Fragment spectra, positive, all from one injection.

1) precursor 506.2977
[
(506.298,58) [C25H40N5O6+ precursor]
(407.229,52) [C20H31N4O5+]
(311.181,18)
(310.177,100) [C15H24N3O4+]
(213.124,53) [C10H17N2O3+]
(197.130,26) [C10H17N2O2+]
(169.134,17) [C9H17N2O+]
(129.102,21) [C6H13N2O+]
(126.055,17) [C6H8NO2+]
(84.081,18) [C5H10N+]
]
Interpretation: C25H40N5O6+; most likely C25H39N5O6 as [M+H]+. No structure assigned. (p = 0.97). RT 141 s.
Possible structures for C25H39N5O6 [M+H]+ (probability): 0.20 CC(C)C(N)C(=O)N1CCCC1C(=O)N1CCCC1C(=O)N1CCCC1C(=O)N1CCCC1C(=O)O (in silico) | 0.80 not listed

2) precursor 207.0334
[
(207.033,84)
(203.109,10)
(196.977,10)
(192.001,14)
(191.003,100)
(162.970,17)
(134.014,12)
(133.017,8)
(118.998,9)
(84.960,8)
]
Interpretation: Unknown. RT 216 s.

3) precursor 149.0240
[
(149.024,100) [C8H5O3+ precursor]
(122.043,1)
(122.035,1)
(121.029,11) [C7H5O2+]
(93.034,1) [C6H5O+]
(80.027,2) [C5H4O+•]
]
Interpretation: The ion is C8H5O3+. (p = 1.00). RT 224 s.

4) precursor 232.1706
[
(232.171,100) [C15H22NO+ precursor]
(230.113,2)
(221.111,1)
(214.169,1)
(126.095,2)
(120.089,3)
(119.086,19) [C9H11+]
(98.061,7) [C5H8NO+]
(91.055,1) [C7H7+]
(86.061,2) [C4H8NO+]
]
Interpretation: The ion is C15H22NO+. (p = 0.98). RT 231 s.

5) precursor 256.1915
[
(242.096,18)
(215.100,17)
(127.060,13)
(127.037,39)
(126.055,71) [C6H8NO2+]
(123.087,17)
(114.141,13)
(113.133,37) [C8H17+]
(99.045,22) [C5H7O2+]
(98.060,100) [C5H8NO+]
]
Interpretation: The ion is C14H26NO3+. (p = 0.93). RT 243 s.

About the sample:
Source: Eggerthella lenta
Mass spectrometer: maXis
Preparation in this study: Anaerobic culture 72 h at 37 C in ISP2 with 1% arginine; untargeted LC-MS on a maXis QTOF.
Run details: setting: anaerobic, 37 C; method: maXis; time: 72 h; medium: ISP2 with 1% arginine; strain: AB12n2
Project: UCSF E lenta cultures of 30 isolates
Tags: culture
